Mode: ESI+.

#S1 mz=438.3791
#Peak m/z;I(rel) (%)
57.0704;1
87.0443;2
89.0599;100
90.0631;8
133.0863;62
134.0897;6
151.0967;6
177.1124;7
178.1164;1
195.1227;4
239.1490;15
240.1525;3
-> C23H52NO6+; most likely C23H48O6 as [M+NH4]+. No structure assigned. Class: Organooxygen compounds. Retention time: 6.7 min.
Peaks: 151.0967: C6H15O4+; 195.1227: C8H19O5+; 239.1490: C10H23O6+ (C13H29N lost)
Candidates for C23H48O6 [M+NH4]+, with the chance of each: 2-[2-[2-[2-(2-tridecoxyethoxy)ethoxy]ethoxy]ethoxy]ethanol, CCCCCCCCCCCCCOCCOCCOCCOCCOCCO, p=0.13; CCCCCCCCCCCC(C)OCCOCCOCCOCCOCCO (in silico), p=0.08; CCCCCCCC(CCCCC)OCCOCCOCCOCCOCCO, p=0.03; not listed, p=0.76

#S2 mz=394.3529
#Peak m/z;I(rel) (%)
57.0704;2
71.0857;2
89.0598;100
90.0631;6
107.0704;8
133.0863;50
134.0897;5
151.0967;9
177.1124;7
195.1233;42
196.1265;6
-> C21H48NO5+; most likely C21H44O5 as [M+NH4]+. No structure assigned. Class: Organooxygen compounds. Retention time: 6.8 min.
Peaks: 107.0704: C4H11O3+; 151.0967: C6H15O4+; 195.1233: C8H19O5+ (C13H29N lost)
Candidates for C21H44O5 [M+NH4]+, with the chance of each: 2-[2-[2-(2-tridecoxyethoxy)ethoxy]ethoxy]ethanol, CCCCCCCCCCCCCOCCOCCOCCOCCO, p=0.13; 2-[2-[2-(2-tridecan-7-yloxyethoxy)ethoxy]ethoxy]ethanol, CCCCCCC(CCCCCC)OCCOCCOCCOCCO, p=0.06; CCCCCCCCCCCC(C)OCCOCCOCCOCCO (in silico), p=0.04; not listed, p=0.77

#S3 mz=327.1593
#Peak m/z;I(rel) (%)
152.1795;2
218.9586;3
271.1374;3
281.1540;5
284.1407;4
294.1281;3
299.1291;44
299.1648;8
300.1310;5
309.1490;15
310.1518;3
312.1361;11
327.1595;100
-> Ion formula C20H23O4+; adduct and structure open. Retention time: 6.8 min.
Peaks: 281.1540: C19H21O2+ (CH2O2 lost); 284.1407: C18H20O3+•; 299.1291: C18H19O4+ (C2H4 lost); 299.1648: C19H23O3+ (CO lost); 309.1490: C20H21O3+ (H2O lost); 312.1361: C19H20O4+•; 327.1595: C20H23O4+ (precursor)

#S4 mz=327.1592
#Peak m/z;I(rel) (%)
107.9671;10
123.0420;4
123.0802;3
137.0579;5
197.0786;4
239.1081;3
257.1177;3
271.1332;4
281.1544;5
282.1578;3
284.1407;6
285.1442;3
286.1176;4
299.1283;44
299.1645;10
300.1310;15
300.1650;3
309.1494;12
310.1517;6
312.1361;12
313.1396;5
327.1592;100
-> C20H23O4+; most likely C20H22O4 as [M+H]+. No structure assigned. Retention time: 6.8 min.
Peaks: 239.1081: C16H15O2+ (C4H8O2 lost); 257.1177: C16H17O3+ (C4H6O lost); 271.1332: C17H19O3+ (C3H4O lost); 281.1544: C19H21O2+ (CH2O2 lost); 284.1407: C18H20O3+•; 299.1283: C18H19O4+ (C2H4 lost); 299.1645: C19H23O3+ (CO lost); 309.1494: C20H21O3+ (H2O lost); 312.1361: C19H20O4+•; 327.1592: C20H23O4+ (precursor)

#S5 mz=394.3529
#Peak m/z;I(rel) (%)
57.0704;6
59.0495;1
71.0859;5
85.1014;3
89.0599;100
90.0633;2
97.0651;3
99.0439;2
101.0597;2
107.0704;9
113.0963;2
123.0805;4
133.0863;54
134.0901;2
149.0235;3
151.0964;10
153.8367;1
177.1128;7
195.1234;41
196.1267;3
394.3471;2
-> C21H48NO5+; most likely C21H44O5 as [M+NH4]+. No structure assigned. Class: Organooxygen compounds. Retention time: 6.8 min.
Peaks: 57.0704: C4H9+; 71.0859: C5H11+; 107.0704: C4H11O3+; 151.0964: C6H15O4+; 195.1234: C8H19O5+ (C13H29N lost)
Candidates for C21H44O5 [M+NH4]+, with the chance of each: 2-[2-[2-(2-tridecoxyethoxy)ethoxy]ethoxy]ethanol, CCCCCCCCCCCCCOCCOCCOCCOCCO, p=0.13; 2-[2-[2-(2-tridecan-7-yloxyethoxy)ethoxy]ethoxy]ethanol, CCCCCCC(CCCCCC)OCCOCCOCCOCCO, p=0.06; CCCCCCCCCCCC(C)OCCOCCOCCOCCO (in silico), p=0.04; not listed, p=0.77

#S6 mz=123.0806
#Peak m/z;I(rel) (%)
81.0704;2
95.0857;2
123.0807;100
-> Ion formula C8H11O+; adduct and structure open. May be an in-source fragment. Retention time: 7.1 min.
Peaks: 81.0704: C6H9+ (C2H2O lost); 95.0857: C7H11+ (CO lost)

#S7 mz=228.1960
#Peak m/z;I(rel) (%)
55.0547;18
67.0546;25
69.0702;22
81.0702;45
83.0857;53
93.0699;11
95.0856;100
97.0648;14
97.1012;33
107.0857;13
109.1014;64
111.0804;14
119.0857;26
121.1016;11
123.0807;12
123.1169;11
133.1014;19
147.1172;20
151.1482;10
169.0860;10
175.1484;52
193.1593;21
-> Ion formula C13H26NO2+; adduct and structure open. Class: Fatty Acyls. Retention time: 7.4 min.
Peaks: 55.0547: C4H7+ (C9H19NO2 lost); 67.0546: C5H7+ (C8H19NO2 lost); 69.0702: C5H9+ (C8H17NO2 lost); 81.0702: C6H9+ (C7H17NO2 lost); 83.0857: C6H11+ (C7H15NO2 lost); 93.0699: C7H9+ (C6H17NO2 lost); 95.0856: C7H11+ (C6H15NO2 lost); 97.0648: C6H9O+ (C7H17NO lost); 97.1012: C7H13+ (C6H13NO2 lost); 107.0857: C8H11+ (C5H15NO2 lost); 109.1014: C8H13+ (C5H13NO2 lost); 111.0804: C7H11O+ (C6H15NO lost); 119.0857: C9H11+ (C4H15NO2 lost); 121.1016: C9H13+ (C4H13NO2 lost); 123.1169: C9H15+ (C4H11NO2 lost); 133.1014: C10H13+ (C3H13NO2 lost); 147.1172: C11H15+ (C2H11NO2 lost); 151.1482: C11H19+ (C2H7NO2 lost); 175.1484: C13H19+ (2 H2O + NH3 lost); 193.1593: C13H21O+ (H2O + NH3 lost)

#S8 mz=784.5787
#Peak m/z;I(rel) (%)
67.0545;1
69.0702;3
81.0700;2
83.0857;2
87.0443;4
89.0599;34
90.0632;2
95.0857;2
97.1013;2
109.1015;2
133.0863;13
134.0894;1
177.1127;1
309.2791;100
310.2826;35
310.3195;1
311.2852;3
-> C40H82NO13+; most likely C40H78O13 as [M+NH4]+. No structure assigned. Retention time: 7.4 min.
Peaks: 87.0443: C4H7O2+; 89.0599: C4H9O2+; 133.0863: C6H13O3+; 309.2791: C20H37O2+
Candidates for C40H78O13 [M+NH4]+, with the chance of each: CCCCCCCCC=CCCCCCCCC(=O)OCCOCCOCCOCCOCCOCCOCCOCCOCCOCCOCCO (in silico), p=0.20; not listed, p=0.80

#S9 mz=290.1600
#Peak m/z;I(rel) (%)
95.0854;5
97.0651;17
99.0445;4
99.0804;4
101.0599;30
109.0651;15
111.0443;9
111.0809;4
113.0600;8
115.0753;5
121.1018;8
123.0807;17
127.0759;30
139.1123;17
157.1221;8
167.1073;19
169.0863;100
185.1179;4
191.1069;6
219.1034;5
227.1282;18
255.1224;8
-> C13H24NO6+; most likely C13H20O6 as [M+NH4]+. No structure assigned. Retention time: 7.5 min.
Peaks: 95.0854: C7H11+ (C6H13NO6 lost); 97.0651: C6H9O+ (C7H15NO5 lost); 99.0445: C5H7O2+ (C8H17NO4 lost); 99.0804: C6H11O+ (C7H13NO5 lost); 101.0599: C5H9O2+ (C8H15NO4 lost); 109.0651: C7H9O+ (C6H15NO5 lost); 111.0443: C6H7O2+ (C7H17NO4 lost); 111.0809: C7H11O+ (C6H13NO5 lost); 113.0600: C6H9O2+ (C7H15NO4 lost); 115.0753: C6H11O2+ (C7H13NO4 lost); 121.1018: C9H13+ (C4H11NO6 lost); 127.0759: C7H11O2+ (C6H13NO4 lost); 139.1123: C9H15O+ (C4H9NO5 lost); 157.1221: C9H17O2+ (C4H7NO4 lost); 167.1073: C10H15O2+ (C3H9NO4 lost); 169.0863: C9H13O3+ (C4H11NO3 lost); 185.1179: C10H17O3+ (C3H7NO3 lost); 191.1069: C12H15O2+ (CH9NO4 lost); 227.1282: C12H19O4+ (CH5NO2 lost); 255.1224: C13H19O5+ (H2O + NH3 lost)
Candidates for C13H20O6 [M+NH4]+, with the chance of each: 6,8-dioxotridecanedioic acid, O=C(O)CCCCC(=O)CC(=O)CCCCC(=O)O, p=0.05; CCC1CC(=O)OC(C)CC(=O)OC(C)CC(=O)O1, p=0.03; CC(C)(CC(=O)CC(=O)CC(C)(C)C(=O)O)C(=O)O (in silico), p=0.03; not listed, p=0.89

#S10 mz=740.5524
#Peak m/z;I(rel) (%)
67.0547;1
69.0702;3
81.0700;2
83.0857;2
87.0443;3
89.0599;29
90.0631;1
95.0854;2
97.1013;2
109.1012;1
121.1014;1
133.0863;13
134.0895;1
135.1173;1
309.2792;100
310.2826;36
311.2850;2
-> C38H78NO12+; most likely C38H74O12 as [M+NH4]+. No structure assigned. Class: Fatty Acyls. Retention time: 7.5 min.
Peaks: 89.0599: C4H9O2+; 133.0863: C6H13O3+; 309.2792: C20H37O2+
Candidates for C38H74O12 [M+NH4]+, with the chance of each: CCCCCCCCC=CCCCCCCCC(=O)OCCOCCOCCOCCOCCOCCOCCOCCOCCOCCO (in silico), p=0.22; not listed, p=0.78

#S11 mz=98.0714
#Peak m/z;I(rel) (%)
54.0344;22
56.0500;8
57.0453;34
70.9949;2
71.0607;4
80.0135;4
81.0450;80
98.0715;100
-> Ion formula C4H8N3+; adduct and structure open. Retention time: 7.5 min.
Peaks: 54.0344: C3H4N+ (CH4N2 lost); 56.0500: C3H6N+ (CH2N2 lost); 57.0453: C2H5N2+ (C2H3N lost); 71.0607: C3H7N2+ (HCN lost); 81.0450: C4H5N2+ (NH3 lost); 98.0715: C4H8N3+ (precursor)

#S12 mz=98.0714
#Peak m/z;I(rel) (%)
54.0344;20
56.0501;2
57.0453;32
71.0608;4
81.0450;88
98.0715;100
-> Ion formula C4H8N3+; adduct and structure open. Retention time: 7.6 min.
Peaks: 54.0344: C3H4N+ (CH4N2 lost); 57.0453: C2H5N2+ (C2H3N lost); 71.0608: C3H7N2+ (HCN lost); 81.0450: C4H5N2+ (NH3 lost); 98.0715: C4H8N3+ (precursor)

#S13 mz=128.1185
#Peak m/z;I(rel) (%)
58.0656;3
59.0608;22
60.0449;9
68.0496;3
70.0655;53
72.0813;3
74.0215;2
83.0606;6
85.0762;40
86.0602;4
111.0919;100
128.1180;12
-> Ion formula C6H14N3+; adduct and structure open. Retention time: 7.7 min.
Peaks: 59.0608: C2H7N2+ (C4H7N lost); 70.0655: C4H8N+ (C2H6N2 lost); 83.0606: C4H7N2+ (C2H7N lost); 85.0762: C4H9N2+ (C2H5N lost); 111.0919: C6H11N2+ (NH3 lost); 128.1180: C6H14N3+ (precursor)
Candidates for C6H13N3 [M+H]+, with the chance of each: 2-(2-methyl-4,5-dihydroimidazol-1-yl)ethanamine, CC1=NCCN1CCN, p=0.10; not listed, p=0.90

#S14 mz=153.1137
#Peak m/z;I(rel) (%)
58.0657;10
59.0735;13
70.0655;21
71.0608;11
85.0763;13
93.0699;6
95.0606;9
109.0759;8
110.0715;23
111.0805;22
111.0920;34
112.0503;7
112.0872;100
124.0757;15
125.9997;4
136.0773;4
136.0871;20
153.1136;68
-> Ion formula C7H13N4+; adduct and structure open. Retention time: 7.7 min.
Peaks: 58.0657: C3H8N+ (C4H5N3 lost); 70.0655: C4H8N+ (C3H5N3 lost); 71.0608: C3H7N2+ (C4H6N2 lost); 85.0763: C4H9N2+ (C3H4N2 lost); 95.0606: C5H7N2+ (C2H6N2 lost); 109.0759: C6H9N2+ (CH4N2 lost); 110.0715: C5H8N3+ (C2H5N lost); 111.0920: C6H11N2+ (CH2N2 lost); 112.0872: C5H10N3+ (C2H3N lost); 136.0871: C7H10N3+ (NH3 lost); 153.1136: C7H13N4+ (precursor)

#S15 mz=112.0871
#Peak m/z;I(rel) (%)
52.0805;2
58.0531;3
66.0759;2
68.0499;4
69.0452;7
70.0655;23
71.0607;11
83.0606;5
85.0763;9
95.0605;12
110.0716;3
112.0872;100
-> Ion formula C5H10N3+; adduct and structure open. Retention time: 7.7 min.
Peaks: 68.0499: C4H6N+ (CH4N2 lost); 69.0452: C3H5N2+ (C2H5N lost); 70.0655: C4H8N+ (CH2N2 lost); 71.0607: C3H7N2+ (C2H3N lost); 83.0606: C4H7N2+ (CH3N lost); 85.0763: C4H9N2+ (HCN lost); 95.0605: C5H7N2+ (NH3 lost); 112.0872: C5H10N3+ (precursor)

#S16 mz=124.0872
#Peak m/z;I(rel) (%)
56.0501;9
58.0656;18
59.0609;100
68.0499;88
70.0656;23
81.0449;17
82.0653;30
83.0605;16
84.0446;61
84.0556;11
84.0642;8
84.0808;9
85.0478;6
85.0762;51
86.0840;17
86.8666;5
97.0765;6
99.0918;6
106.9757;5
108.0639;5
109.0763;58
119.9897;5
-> Ion formula C6H10N3+; adduct and structure open. Retention time: 7.7 min.
Peaks: 56.0501: C3H6N+ (C3H4N2 lost); 58.0656: C3H8N+ (C3H2N2 lost); 59.0609: C2H7N2+ (C4H3N lost); 68.0499: C4H6N+ (C2H4N2 lost); 70.0656: C4H8N+ (C2H2N2 lost); 81.0449: C4H5N2+ (C2H5N lost); 82.0653: C5H8N+ (CH2N2 lost); 83.0605: C4H7N2+ (C2H3N lost); 84.0556: C3H6N3+ (C3H4 lost); 84.0808: C5H10N+ (CN2 lost); 85.0762: C4H9N2+ (C2HN lost); 97.0765: C5H9N2+ (HCN lost)

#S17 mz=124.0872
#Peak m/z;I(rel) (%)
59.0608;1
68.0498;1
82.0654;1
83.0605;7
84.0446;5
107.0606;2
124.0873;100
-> Ion formula C6H10N3+; adduct and structure open. Class: Diazines. Retention time: 7.7 min.
Peaks: 59.0608: C2H7N2+ (C4H3N lost); 68.0498: C4H6N+ (C2H4N2 lost); 82.0654: C5H8N+ (CH2N2 lost); 83.0605: C4H7N2+ (C2H3N lost); 107.0606: C6H7N2+ (NH3 lost); 124.0873: C6H10N3+ (precursor)

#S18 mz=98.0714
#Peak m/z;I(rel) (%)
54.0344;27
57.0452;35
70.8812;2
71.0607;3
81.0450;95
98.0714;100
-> Ion formula C4H8N3+; adduct and structure open. Retention time: 7.7 min.
Peaks: 54.0344: C3H4N+ (CH4N2 lost); 57.0452: C2H5N2+ (C2H3N lost); 81.0450: C4H5N2+ (NH3 lost); 98.0714: C4H8N3+ (precursor)

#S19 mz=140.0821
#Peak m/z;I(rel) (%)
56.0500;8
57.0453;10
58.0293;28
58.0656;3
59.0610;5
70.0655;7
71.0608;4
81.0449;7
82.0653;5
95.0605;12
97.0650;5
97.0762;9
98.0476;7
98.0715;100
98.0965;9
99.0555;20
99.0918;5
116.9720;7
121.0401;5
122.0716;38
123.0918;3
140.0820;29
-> C6H10N3O+; most likely C6H9N3O as [M+H]+. No structure assigned. Retention time: 7.7 min.
Peaks: 56.0500: C3H6N+ (C3H4N2O lost); 57.0453: C2H5N2+ (C4H5NO lost); 58.0293: C2H4NO+ (C4H6N2 lost); 59.0610: C2H7N2+ (C4H3NO lost); 70.0655: C4H8N+ (C2H2N2O lost); 81.0449: C4H5N2+ (C2H5NO lost); 82.0653: C5H8N+ (CH2N2O lost); 95.0605: C5H7N2+ (CH3NO lost); 97.0762: C5H9N2+ (HNCO lost); 98.0715: C4H8N3+ (C2H2O lost); 99.0555: C4H7N2O+ (C2H3N lost); 122.0716: C6H8N3+ (H2O lost); 140.0820: C6H10N3O+ (precursor)

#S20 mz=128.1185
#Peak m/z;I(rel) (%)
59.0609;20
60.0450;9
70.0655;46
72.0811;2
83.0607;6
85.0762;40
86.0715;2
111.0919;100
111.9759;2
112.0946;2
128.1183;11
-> Ion formula C6H14N3+; adduct and structure open. Retention time: 7.8 min.
Peaks: 59.0609: C2H7N2+ (C4H7N lost); 70.0655: C4H8N+ (C2H6N2 lost); 83.0607: C4H7N2+ (C2H7N lost); 85.0762: C4H9N2+ (C2H5N lost); 111.0919: C6H11N2+ (NH3 lost); 128.1183: C6H14N3+ (precursor)
Candidates for C6H13N3 [M+H]+, with the chance of each: 2-(2-methyl-4,5-dihydroimidazol-1-yl)ethanamine, CC1=NCCN1CCN, p=0.10; not listed, p=0.90

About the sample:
Species: Homo sapiens
Acquired on: Q Exactive
Preparation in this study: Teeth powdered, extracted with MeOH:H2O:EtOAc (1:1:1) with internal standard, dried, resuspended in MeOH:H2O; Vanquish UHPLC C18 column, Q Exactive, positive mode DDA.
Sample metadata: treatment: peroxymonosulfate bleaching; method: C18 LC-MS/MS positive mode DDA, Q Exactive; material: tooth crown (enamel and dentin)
Data set: phase 3 300 human teeth samples
MassIVE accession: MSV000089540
